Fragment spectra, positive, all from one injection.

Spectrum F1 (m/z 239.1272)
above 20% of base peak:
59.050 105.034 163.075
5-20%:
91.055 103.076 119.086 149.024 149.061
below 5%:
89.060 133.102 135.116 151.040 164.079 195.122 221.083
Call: C13H19O4+; most likely C13H18O4 as [M+H]+. No structure assigned. Eluted at 427 s.
Structure candidates for C13H18O4 [M+H]+, most likely first: 0.14 2-[2-(2-methoxyethoxy)ethoxy]-1-phenylethanone, COCCOCCOCC(=O)c1ccccc1; 0.09 1-(2-hydroxypropoxy)propan-2-yl benzoate, CC(O)COCC(C)OC(=O)c1ccccc1; 0.77 something else
Fragment ions: 163.075: C10H11O2+; 135.116: C10H15+; 133.102: C10H13+; 119.086: C9H11+; 105.034: C7H5O+; 103.076: C5H11O2+; 91.055: C7H7+; 89.060: C4H9O2+; 59.050: C3H7O+

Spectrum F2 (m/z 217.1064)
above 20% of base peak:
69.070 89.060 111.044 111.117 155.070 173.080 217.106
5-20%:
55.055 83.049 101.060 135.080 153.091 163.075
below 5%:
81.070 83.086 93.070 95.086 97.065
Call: Ion formula C10H17O5+; adduct and structure open. Eluted at 428 s.
Fragment ions: 217.106: C10H17O5+ (precursor); 173.080: C8H13O4+; 163.075: C10H11O2+; 155.070: C8H11O3+; 153.091: C9H13O2+; 135.080: C9H11O+; 111.117: C8H15+; 111.044: C6H7O2+; 101.060: C5H9O2+; 97.065: C6H9O+; 95.086: C7H11+; 93.070: C7H9+; 89.060: C4H9O2+; 83.086: C6H11+; 83.049: C5H7O+; 81.070: C6H9+; 69.070: C5H9+; 55.055: C4H7+

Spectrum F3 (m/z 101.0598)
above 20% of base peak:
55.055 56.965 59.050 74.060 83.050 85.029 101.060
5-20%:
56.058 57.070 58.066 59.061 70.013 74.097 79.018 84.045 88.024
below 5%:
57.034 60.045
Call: C5H9O2+; most likely C5H8O2 as [M+H]+. No structure assigned. Eluted at 428 s.
Structure candidates for C5H8O2 [M+H]+, most likely first: 0.35 Acetylacetone, CC(=O)CC(C)=O; 0.10 4-Oxopentanal, CC(=O)CCC=O; 0.09 Glutaraldehyde, O=CCCCC=O; 0.46 something else
Fragment ions: 101.060: C5H9O2+ (precursor); 85.029: C4H5O2+; 83.050: C5H7O+; 59.050: C3H7O+; 57.070: C4H9+; 57.034: C3H5O+; 55.055: C4H7+

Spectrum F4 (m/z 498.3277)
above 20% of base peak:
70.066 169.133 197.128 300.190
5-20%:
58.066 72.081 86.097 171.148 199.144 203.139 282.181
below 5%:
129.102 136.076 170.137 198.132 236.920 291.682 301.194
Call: C24H44N5O6+; most likely C24H43N5O6 as [M+H]+. No structure assigned. Likely class: Polypeptides. Eluted at 430 s.
Fragment ions: 300.190: C14H26N3O4+; 282.181: C14H24N3O3+; 203.139: C9H19N2O3+; 199.144: C10H19N2O2+; 197.128: C10H17N2O2+; 171.148: C9H19N2O+; 169.133: C9H17N2O+; 86.097: C5H12N+; 72.081: C4H10N+; 70.066: C4H8N+; 58.066: C3H8N+

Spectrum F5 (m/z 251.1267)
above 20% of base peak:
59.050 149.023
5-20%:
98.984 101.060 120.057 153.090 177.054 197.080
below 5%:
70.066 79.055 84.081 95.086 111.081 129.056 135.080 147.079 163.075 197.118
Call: C14H19O4+; most likely C14H18O4 as [M+H]+. No structure assigned. Likely class: Benzene and substituted derivatives. Eluted at 432 s.
Structure candidates for C14H18O4 [M+H]+, most likely first: 0.14 Dipropyl phthalate, CCCOC(=O)c1ccccc1C(=O)OCCC; 0.07 2-O-butyl 1-O-ethyl benzene-1,2-dicarboxylate, CCCCOC(=O)c1ccccc1C(=O)OCC; 0.04 Diisopropyl phthalate, CC(C)OC(=O)c1ccccc1C(=O)OC(C)C; 0.75 something else
Fragment ions: 197.080: C10H13O4+; 177.054: C10H9O3+; 153.090: C9H13O2+; 149.023: C8H5O3+; 120.057: C8H8O+•; 101.060: C5H9O2+; 59.050: C3H7O+

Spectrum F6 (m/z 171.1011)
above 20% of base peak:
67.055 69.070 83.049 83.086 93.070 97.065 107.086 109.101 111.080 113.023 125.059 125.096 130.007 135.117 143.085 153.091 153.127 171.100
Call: C9H15O3+; most likely C9H14O3 as [M+H]+. No structure assigned. Eluted at 435 s.
Structure candidates for C9H14O3 [M+H]+, most likely first: 0.36 4-hydroxybut-2-enyl 2-methylbut-2-enoate, CC=C(C)C(=O)OCC=CCO; 0.05 3-Hexenyl pyruvate, CCC=CCCOC(=O)C(C)=O; 0.05 pent-2-enyl 3-oxobutanoate, CCC=CCOC(=O)CC(C)=O; 0.54 something else
Fragment ions: 171.100: C9H15O3+ (precursor); 153.091: C9H13O2+; 125.096: C8H13O+; 125.059: C7H9O2+; 113.023: C5H5O3+; 111.080: C7H11O+; 109.101: C8H13+; 107.086: C8H11+; 97.065: C6H9O+; 93.070: C7H9+; 83.086: C6H11+; 83.049: C5H7O+; 69.070: C5H9+; 67.055: C5H7+

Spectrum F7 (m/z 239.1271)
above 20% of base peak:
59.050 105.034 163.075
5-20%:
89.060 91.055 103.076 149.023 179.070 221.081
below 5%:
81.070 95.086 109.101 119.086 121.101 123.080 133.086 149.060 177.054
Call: C13H19O4+; most likely C13H18O4 as [M+H]+. No structure assigned. Eluted at 438 s.
Structure candidates for C13H18O4 [M+H]+, most likely first: 0.14 2-[2-(2-methoxyethoxy)ethoxy]-1-phenylethanone, COCCOCCOCC(=O)c1ccccc1; 0.09 1-(2-hydroxypropoxy)propan-2-yl benzoate, CC(O)COCC(C)OC(=O)c1ccccc1; 0.77 something else
Fragment ions: 179.070: C10H11O3+; 163.075: C10H11O2+; 149.060: C9H9O2+; 121.101: C9H13+; 119.086: C9H11+; 109.101: C8H13+; 105.034: C7H5O+; 103.076: C5H11O2+; 91.055: C7H7+; 89.060: C4H9O2+; 81.070: C6H9+; 59.050: C3H7O+

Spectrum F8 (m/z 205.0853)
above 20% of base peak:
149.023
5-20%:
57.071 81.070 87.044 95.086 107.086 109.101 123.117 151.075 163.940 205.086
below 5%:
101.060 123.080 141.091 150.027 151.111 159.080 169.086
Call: Ion formula C12H13O3+; adduct and structure open. Eluted at 438 s.
Fragment ions: 205.086: C12H13O3+ (precursor); 151.075: C9H11O2+; 149.023: C8H5O3+; 123.080: C8H11O+; 107.086: C8H11+; 87.044: C4H7O2+; 81.070: C6H9+; 57.071: C4H9+

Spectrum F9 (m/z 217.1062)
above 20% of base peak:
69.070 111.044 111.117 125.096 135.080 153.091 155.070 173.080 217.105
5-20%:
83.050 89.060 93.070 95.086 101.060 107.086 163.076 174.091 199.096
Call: Ion formula C10H17O5+; adduct and structure open. Eluted at 439 s.
Fragment ions: 217.105: C10H17O5+ (precursor); 199.096: C10H15O4+; 173.080: C8H13O4+; 163.076: C10H11O2+; 155.070: C8H11O3+; 153.091: C9H13O2+; 135.080: C9H11O+; 125.096: C8H13O+; 111.117: C8H15+; 111.044: C6H7O2+; 107.086: C8H11+; 101.060: C5H9O2+; 95.086: C7H11+; 93.070: C7H9+; 89.060: C4H9O2+; 83.050: C5H7O+; 69.070: C5H9+

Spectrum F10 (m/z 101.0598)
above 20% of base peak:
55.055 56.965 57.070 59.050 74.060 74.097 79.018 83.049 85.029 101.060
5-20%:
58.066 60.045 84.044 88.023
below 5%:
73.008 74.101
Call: C5H9O2+; most likely C5H8O2 as [M+H]+. No structure assigned. Eluted at 439 s.
Structure candidates for C5H8O2 [M+H]+, most likely first: 0.19 Acetylacetone, CC(=O)CC(C)=O; 0.10 4-Oxopentanal, CC(=O)CCC=O; 0.09 Glutaraldehyde, O=CCCCC=O; 0.62 something else
Fragment ions: 101.060: C5H9O2+ (precursor); 85.029: C4H5O2+; 83.049: C5H7O+; 59.050: C3H7O+; 57.070: C4H9+; 55.055: C4H7+

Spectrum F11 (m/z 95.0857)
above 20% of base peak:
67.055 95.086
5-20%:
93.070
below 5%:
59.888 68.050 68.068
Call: Ion formula C7H11+; adduct and structure open. Eluted at 441 s.
Fragment ions: 95.086: C7H11+ (precursor); 67.055: C5H7+

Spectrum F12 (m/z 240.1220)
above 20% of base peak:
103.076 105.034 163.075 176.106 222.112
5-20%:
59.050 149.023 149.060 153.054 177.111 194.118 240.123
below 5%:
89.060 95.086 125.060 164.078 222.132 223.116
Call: Ion formula C12H18NO4+; adduct and structure open. Eluted at 445 s.
Fragment ions: 240.123: C12H18NO4+ (precursor); 222.112: C12H16NO3+; 194.118: C11H16NO2+; 176.106: C11H14NO+; 163.075: C10H11O2+; 153.054: C8H9O3+; 149.060: C9H9O2+; 125.060: C7H9O2+; 105.034: C7H5O+; 103.076: C5H11O2+; 59.050: C3H7O+

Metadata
The study covers: Bacteria, Fungi
Acquired on: Q Exactive Plus
Sample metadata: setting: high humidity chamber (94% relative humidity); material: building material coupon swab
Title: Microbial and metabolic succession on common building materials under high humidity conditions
